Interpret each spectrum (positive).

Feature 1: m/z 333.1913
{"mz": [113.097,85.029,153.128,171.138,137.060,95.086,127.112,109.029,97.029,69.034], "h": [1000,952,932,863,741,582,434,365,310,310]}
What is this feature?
Composition C16H29O7+; not identified further. Retention time: 7.7 min.
Peak formulas, by exact mass: 69.034 C4H5O+; 85.029 C4H5O2+; 95.086 C7H11+; 97.029 C5H5O2+; 109.029 C6H5O2+; 113.097 C7H13O+; 127.112 C8H15O+; 137.060 C8H9O2+ loss of C8H20O5; 153.128 C10H17O+ loss of C6H12O6; 171.138 C10H19O2+ loss of C6H10O5

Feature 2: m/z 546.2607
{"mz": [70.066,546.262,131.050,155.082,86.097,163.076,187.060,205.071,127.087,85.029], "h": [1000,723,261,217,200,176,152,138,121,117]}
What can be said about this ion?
Likely formula C23H39N5O8S ([M+H]+, ion C23H40N5O8S+). Class: Polypeptides. Retention time: 7.6 min.
Peak formulas, by exact mass: 70.066 C4H8N+; 85.029 C4H5O2+; 86.097 C5H12N+; 127.087 C6H11N2O+; 131.050 C9H7O+; 155.082 C7H11N2O2+; 163.076 C10H11O2+; 187.060 C6H9N3O4+•; 205.071 C8H13O6+; 546.262 C23H40N5O8S+ (precursor)

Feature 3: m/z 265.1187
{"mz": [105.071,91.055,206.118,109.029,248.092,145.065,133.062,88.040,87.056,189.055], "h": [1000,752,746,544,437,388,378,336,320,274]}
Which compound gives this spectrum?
Composition C13H17N2O4+; not identified further. Retention time: 7.4 min.
Peak formulas, by exact mass: 87.056 C3H7N2O+ loss of C10H10O3; 88.040 C3H6NO2+ loss of C10H11NO2; 91.055 C7H7+ loss of C6H10N2O4; 105.071 C8H9+ loss of C5H8N2O4; 109.029 C6H5O2+ loss of C7H12N2O2; 133.062 C4H9N2O3+ loss of C9H8O; 145.065 C10H9O+ loss of C3H8N2O3; 189.055 C11H9O3+ loss of C2H8N2O; 206.118 C12H16NO2+ loss of CHNO2; 248.092 C13H14NO4+ loss of NH3

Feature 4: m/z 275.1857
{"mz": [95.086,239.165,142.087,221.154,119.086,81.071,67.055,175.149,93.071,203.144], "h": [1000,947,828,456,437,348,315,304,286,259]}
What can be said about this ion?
Likely formula C14H26O5 ([M+H]+, ion C14H27O5+). Class: Fatty Acyls. Retention time: 7.6 min.
Peak formulas, by exact mass: 67.055 C5H7+; 81.071 C6H9+ loss of C8H18O5; 93.071 C7H9+ loss of C7H18O5; 95.086 C7H11+ loss of C7H16O5; 119.086 C9H11+ loss of C5H16O5; 175.149 C13H19+ loss of CH8O5; 203.144 C14H19O+ loss of H8O4; 221.154 C14H21O2+ loss of 3 H2O; 239.165 C14H23O3+ loss of 2 H2O

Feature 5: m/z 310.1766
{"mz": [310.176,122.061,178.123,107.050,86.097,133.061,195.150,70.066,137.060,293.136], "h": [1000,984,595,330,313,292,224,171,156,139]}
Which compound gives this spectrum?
Likely formula C15H23N3O4 ([M+H]+, ion C15H24N3O4+). Retention time: 7.5 min.
Peak formulas, by exact mass: 70.066 C4H8N+; 86.097 C5H12N+; 107.050 C7H7O+; 122.061 C7H8NO+ loss of C8H16N2O3; 133.061 C4H9N2O3+ loss of C11H15NO; 137.060 C8H9O2+ loss of C7H15N3O2; 178.123 C11H16NO+ loss of C4H8N2O3; 195.150 C11H19N2O+ loss of C4H5NO3; 310.176 C15H24N3O4+ (precursor)

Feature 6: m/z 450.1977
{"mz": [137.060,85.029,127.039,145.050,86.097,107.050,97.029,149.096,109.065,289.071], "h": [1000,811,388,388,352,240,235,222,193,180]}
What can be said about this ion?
Composition C19H32NO11+; not identified further. Retention time: 7.7 min.
Peak formulas, by exact mass: 85.029 C4H5O2+; 97.029 C5H5O2+; 107.050 C7H7O+; 109.065 C7H9O+; 127.039 C6H7O3+; 137.060 C8H9O2+; 145.050 C6H9O4+; 149.096 C10H13O+

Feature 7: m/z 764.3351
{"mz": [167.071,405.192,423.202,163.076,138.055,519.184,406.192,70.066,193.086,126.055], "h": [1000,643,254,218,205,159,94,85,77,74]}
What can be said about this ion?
Composition C34H54NO18+; not identified further. Class: Lignan glycosides. Retention time: 7.2 min.
Peak formulas, by exact mass: 163.076 C10H11O2+; 167.071 C9H11O3+; 193.086 C11H13O3+; 405.192 C22H29O7+

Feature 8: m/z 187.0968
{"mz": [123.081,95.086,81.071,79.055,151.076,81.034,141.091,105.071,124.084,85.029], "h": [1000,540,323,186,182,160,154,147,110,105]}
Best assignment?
Composition C9H15O4+; not identified further. Retention time: 7.4 min.
Peak formulas, by exact mass: 79.055 C6H7+ loss of C3H8O4; 81.034 C5H5O+ loss of C4H10O3; 81.071 C6H9+ loss of C3H6O4; 85.029 C4H5O2+ loss of C5H10O2; 95.086 C7H11+ loss of C2H4O4; 105.071 C8H9+ loss of CH6O4; 123.081 C8H11O+ loss of CH2O2 + H2O; 141.091 C8H13O2+ loss of CH2O2; 151.076 C9H11O2+ loss of 2 H2O

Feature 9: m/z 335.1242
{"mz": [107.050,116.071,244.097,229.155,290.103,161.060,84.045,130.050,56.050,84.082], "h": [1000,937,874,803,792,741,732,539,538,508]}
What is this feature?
Likely formula C16H18N2O6 ([M+H]+, ion C16H19N2O6+). Class: Carboxylic acids and derivatives. Retention time: 7.6 min.
Peak formulas, by exact mass: 56.050 C3H6N+; 84.045 C4H6NO+; 84.082 C5H10N+; 107.050 C7H7O+; 116.071 C5H10NO2+; 130.050 C5H8NO3+; 161.060 C10H9O2+ loss of C6H10N2O4; 244.097 C14H14NO3+ loss of C2H5NO3; 290.103 C15H16NO5+ loss of CH3NO

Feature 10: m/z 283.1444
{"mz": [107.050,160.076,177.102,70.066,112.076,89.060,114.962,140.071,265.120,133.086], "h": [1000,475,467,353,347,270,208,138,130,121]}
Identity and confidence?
Likely formula C17H18N2O2 ([M+H]+, ion C17H19N2O2+). Retention time: 7.5 min.
Chance of each structure for C17H18N2O2 [M+H]+: Oc1ccc(CNCCc2c[nH]c3ccc(O)cc23)cc1 (in silico) (0.14); not listed (0.86)
Peak formulas, by exact mass: 70.066 C4H8N+; 107.050 C7H7O+ loss of C10H12N2O; 112.076 C6H10NO+ loss of C11H9NO; 140.071 C7H10NO2+ loss of C10H9N; 160.076 C10H10NO+ loss of C7H9NO; 177.102 C10H13N2O+ loss of C7H6O

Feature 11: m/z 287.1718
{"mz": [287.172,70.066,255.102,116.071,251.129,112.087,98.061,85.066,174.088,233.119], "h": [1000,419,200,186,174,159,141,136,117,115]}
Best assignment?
Likely formula C12H22N4O4 ([M+H]+, ion C12H23N4O4+). Class: Carboxylic acids and derivatives. Retention time: 7.3 min.
Peak formulas, by exact mass: 70.066 C4H8N+; 85.066 C5H9O+; 98.061 C5H8NO+ loss of C7H15N3O3; 112.087 C5H10N3+ loss of C7H13NO4; 116.071 C5H10NO2+ loss of C7H13N3O2; 174.088 C6H12N3O3+ loss of C6H11NO; 287.172 C12H23N4O4+ (precursor)

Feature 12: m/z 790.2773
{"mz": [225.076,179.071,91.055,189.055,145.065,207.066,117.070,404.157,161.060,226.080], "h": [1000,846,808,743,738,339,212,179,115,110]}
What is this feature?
Likely formula C17H22O10 ([2M+NH4]+, ion C34H48NO20+). Another ion of the same compound would help confirm this. Retention time: 7.5 min.
Peak formulas, by exact mass: 91.055 C7H7+; 117.070 C9H9+; 145.065 C10H9O+; 161.060 C10H9O2+; 179.071 C10H11O3+; 189.055 C11H9O3+; 207.066 C11H11O4+; 225.076 C11H13O5+; 404.157 C17H26NO10+

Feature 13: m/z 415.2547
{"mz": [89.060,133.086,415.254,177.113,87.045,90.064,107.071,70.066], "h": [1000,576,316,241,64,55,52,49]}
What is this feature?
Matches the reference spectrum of Nonaethylene glycol. Formula C18H38O10, ion [M+H]+, structure OCCOCCOCCOCCOCCOCCOCCOCCOCCO. Retention time: 7.7 min.
Peak formulas, by exact mass: 87.045 C4H7O2+; 89.060 C4H9O2+; 107.071 C4H11O3+; 133.086 C6H13O3+; 177.113 C8H17O4+; 415.254 C18H39O10+ (precursor)

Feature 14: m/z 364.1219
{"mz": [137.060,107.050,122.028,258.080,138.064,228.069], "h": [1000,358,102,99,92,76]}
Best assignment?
Likely formula C18H21NO5S ([M+H]+, ion C18H22NO5S+). Retention time: 7.5 min.
Peak formulas, by exact mass: 107.050 C7H7O+; 122.028 C3H8NO2S+; 137.060 C8H9O2+; 228.069 C10H14NO3S+ loss of C8H8O2; 258.080 C11H16NO4S+ loss of C7H6O

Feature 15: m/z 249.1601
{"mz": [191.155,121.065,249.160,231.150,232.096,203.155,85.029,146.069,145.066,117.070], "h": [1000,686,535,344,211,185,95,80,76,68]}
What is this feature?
Composition C14H21N2O2+; not identified further. Retention time: 7.5 min.
Peak formulas, by exact mass: 85.029 C4H5O2+ loss of C10H16N2; 117.070 C9H9+ loss of C5H12N2O2; 121.065 C8H9O+ loss of C6H12N2O; 145.066 C10H9O+ loss of C4H12N2O; 191.155 C12H19N2+ loss of C2H2O2; 203.155 C13H19N2+ loss of CH2O2; 231.150 C14H19N2O+ loss of H2O; 249.160 C14H21N2O2+ (precursor)

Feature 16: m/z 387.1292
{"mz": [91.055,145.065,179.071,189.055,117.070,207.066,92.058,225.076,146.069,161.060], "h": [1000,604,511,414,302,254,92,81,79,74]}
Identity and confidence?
Likely formula C17H22O10 ([M+H]+, ion C17H23O10+). Retention time: 7.5 min.
Peak formulas, by exact mass: 91.055 C7H7+; 117.070 C9H9+; 145.065 C10H9O+; 161.060 C10H9O2+; 179.071 C10H11O3+; 189.055 C11H9O3+ loss of C6H14O7; 207.066 C11H11O4+ loss of C6H12O6; 225.076 C11H13O5+ loss of C6H10O5

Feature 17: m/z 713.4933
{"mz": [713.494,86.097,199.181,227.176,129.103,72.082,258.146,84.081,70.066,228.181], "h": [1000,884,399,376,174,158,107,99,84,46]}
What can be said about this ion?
Composition C34H65N8O8+; not identified further. Class: Carboxylic acids and derivatives. Retention time: 7.6 min.
Peak formulas, by exact mass: 70.066 C4H8N+; 72.082 C4H10N+; 84.081 C5H10N+; 86.097 C5H12N+; 129.103 C6H13N2O+; 199.181 C11H23N2O+; 227.176 C12H23N2O2+; 258.146 C11H20N3O4+; 713.494 C34H65N8O8+ (precursor)

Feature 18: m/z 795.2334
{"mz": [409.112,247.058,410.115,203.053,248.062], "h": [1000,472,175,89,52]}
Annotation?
Composition C34H44NaO20+; not identified further. Retention time: 7.5 min.
Peak formulas, by exact mass: 203.053 C6H12NaO6+; 247.058 C11H12NaO5+; 409.112 C17H22NaO10+

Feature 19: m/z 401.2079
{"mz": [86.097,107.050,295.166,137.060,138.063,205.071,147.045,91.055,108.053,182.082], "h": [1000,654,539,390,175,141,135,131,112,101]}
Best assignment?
Likely formula C22H28N2O5 ([M+H]+, ion C22H29N2O5+). Class: Carboxylic acids and derivatives. Retention time: 7.2 min.
Peak formulas, by exact mass: 86.097 C5H12N+; 91.055 C7H7+; 107.050 C7H7O+; 137.060 C8H9O2+; 147.045 C9H7O2+; 182.082 C9H12NO3+; 295.166 C15H23N2O4+ loss of C7H6O

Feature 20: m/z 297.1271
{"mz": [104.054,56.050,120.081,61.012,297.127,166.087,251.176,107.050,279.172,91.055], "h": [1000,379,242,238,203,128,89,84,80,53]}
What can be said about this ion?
[M+H]+ of C14H20N2O3S: H-Met-Phe-OH, CSCCC(N)C(=O)NC(Cc1ccccc1)C(=O)O, or an isomer much like it. Class: Carboxylic acids and derivatives. Retention time: 7.6 min.
Chance of each structure for C14H20N2O3S [M+H]+: H-Met-Phe-OH, CSCCC(N)C(=O)NC(Cc1ccccc1)C(=O)O (0.91); not listed (0.09)
Peak formulas, by exact mass: 56.050 C3H6N+; 61.012 C2H5S+; 91.055 C7H7+; 104.054 C4H10NS+ loss of C10H11NO3; 107.050 C7H7O+ loss of C7H14N2O2S; 120.081 C8H10N+ loss of C6H11NO3S; 166.087 C9H12NO2+ loss of C5H9NOS; 297.127 C14H21N2O3S+ (precursor)

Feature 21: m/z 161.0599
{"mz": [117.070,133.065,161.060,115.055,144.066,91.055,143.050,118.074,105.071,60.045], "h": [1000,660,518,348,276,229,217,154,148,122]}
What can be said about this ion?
Composition C10H9O2+; not identified further. Retention time: 7.5 min.
Peak formulas, by exact mass: 91.055 C7H7+ loss of C3H2O2; 105.071 C8H9+ loss of C2O2; 115.055 C9H7+ loss of CH2O2; 117.070 C9H9+ loss of CO2; 133.065 C9H9O+ loss of CO; 143.050 C10H7O+ loss of H2O; 161.060 C10H9O2+ (precursor)

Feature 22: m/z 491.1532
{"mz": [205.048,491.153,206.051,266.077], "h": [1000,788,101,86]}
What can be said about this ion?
Likely formula C22H28O11 ([M+Na]+, ion C22H28NaO11+). Retention time: 7.6 min.
Chance of each structure for C22H28O11 [M+Na]+: COc1cc(C(=O)C(CO)Oc2c(OC)cc(C(O)C(O)CO)cc2OC)cc(OC)c1O (in silico) (0.19); not listed (0.81)
Peak formulas, by exact mass: 205.048 C9H10NaO4+; 491.153 C22H28NaO11+ (precursor)

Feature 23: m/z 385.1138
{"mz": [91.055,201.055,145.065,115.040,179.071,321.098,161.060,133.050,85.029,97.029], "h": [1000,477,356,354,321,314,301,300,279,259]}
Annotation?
Tentative composition C17H21O10+. Retention time: 7.3 min.
Peak formulas, by exact mass: 85.029 C4H5O2+; 91.055 C7H7+; 97.029 C5H5O2+; 115.040 C5H7O3+; 133.050 C5H9O4+; 145.065 C10H9O+; 161.060 C10H9O2+; 179.071 C10H11O3+; 201.055 C12H9O3+ loss of C5H12O7; 321.098 C16H17O7+ loss of CH2O2 + H2O

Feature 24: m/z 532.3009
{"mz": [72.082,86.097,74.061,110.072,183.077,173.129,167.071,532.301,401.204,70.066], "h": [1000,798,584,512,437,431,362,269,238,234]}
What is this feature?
Likely formula C23H41N5O9 ([M+H]+, ion C23H42N5O9+). Class: Carboxylic acids and derivatives. Retention time: 7.6 min.
Peak formulas, by exact mass: 70.066 C4H8N+; 72.082 C4H10N+; 74.061 C3H8NO+; 86.097 C5H12N+; 110.072 C5H8N3+; 167.071 C9H11O3+; 173.129 C8H17N2O2+; 183.077 C8H11N2O3+; 401.204 C17H29N4O7+ loss of C6H13NO2; 532.301 C23H42N5O9+ (precursor)

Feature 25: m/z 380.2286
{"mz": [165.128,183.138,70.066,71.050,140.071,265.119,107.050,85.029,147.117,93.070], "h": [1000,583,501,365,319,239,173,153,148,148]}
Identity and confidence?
Composition C17H34NO8+; not identified further. Retention time: 7.4 min.
Peak formulas, by exact mass: 71.050 C4H7O+; 85.029 C4H5O2+; 93.070 C7H9+; 107.050 C7H7O+; 147.117 C11H15+; 165.128 C11H17O+; 183.138 C11H19O2+ loss of C6H15NO6

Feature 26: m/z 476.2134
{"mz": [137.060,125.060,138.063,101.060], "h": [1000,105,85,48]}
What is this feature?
Likely formula C21H30O11 ([M+NH4]+, ion C21H34NO11+). Retention time: 7.3 min.
Peak formulas, by exact mass: 101.060 C5H9O2+; 125.060 C7H9O2+; 137.060 C8H9O2+

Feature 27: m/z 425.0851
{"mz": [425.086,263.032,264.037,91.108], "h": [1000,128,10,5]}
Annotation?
Likely formula C17H22O10 ([M+K]+, ion C17H22KO10+). Another ion of the same compound would help confirm this. Retention time: 7.5 min.
Peak formulas, by exact mass: 263.032 C11H12KO5+ loss of C6H10O5; 425.086 C17H22KO10+ (precursor)

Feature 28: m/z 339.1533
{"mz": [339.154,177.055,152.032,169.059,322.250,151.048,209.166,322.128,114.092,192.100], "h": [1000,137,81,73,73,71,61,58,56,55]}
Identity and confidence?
Likely formula C14H24N2O6 ([M+Na]+, ion C14H24N2NaO6+). Class: Carboxylic acids and derivatives. Retention time: 7.4 min.
Peak formulas, by exact mass: 114.092 C6H12NO+; 151.048 C5H8N2NaO2+ loss of C9H16O4; 152.032 C5H7NNaO3+ loss of C9H17NO3; 169.059 C5H10N2NaO3+ loss of C9H14O3; 177.055 C10H9O3+ loss of C4H15N2NaO3; 192.100 C9H15NNaO2+ loss of C5H9NO4; 209.166 C12H21N2O+ loss of C2H3NaO5; 322.128 C14H21NNaO6+ loss of NH3; 339.154 C14H24N2NaO6+ (precursor)

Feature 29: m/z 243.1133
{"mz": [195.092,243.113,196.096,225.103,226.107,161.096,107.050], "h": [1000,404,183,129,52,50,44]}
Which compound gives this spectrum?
Composition C14H15N2O2+; not identified further. Retention time: 7.7 min.
Peak formulas, by exact mass: 107.050 C7H7O+ loss of C7H8N2O; 161.096 C11H13O+ loss of C3H2N2O; 195.092 C13H11N2+ loss of CH4O2; 225.103 C14H13N2O+ loss of H2O; 243.113 C14H15N2O2+ (precursor)

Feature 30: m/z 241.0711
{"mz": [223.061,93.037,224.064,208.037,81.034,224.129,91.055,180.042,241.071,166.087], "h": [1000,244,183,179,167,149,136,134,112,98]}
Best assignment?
Likely formula C11H12O6 ([M+H]+, ion C11H13O6+). Retention time: 7.7 min.
Peak formulas, by exact mass: 81.034 C5H5O+ loss of C6H8O5; 91.055 C7H7+ loss of C4H6O6; 180.042 C9H8O4+•; 208.037 C10H8O5+•; 223.061 C11H11O5+ loss of H2O; 241.071 C11H13O6+ (precursor)

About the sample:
Organism or sample type: Cyrtopodium glutiniferum
Instrument: Q Exactive Plus
Preparation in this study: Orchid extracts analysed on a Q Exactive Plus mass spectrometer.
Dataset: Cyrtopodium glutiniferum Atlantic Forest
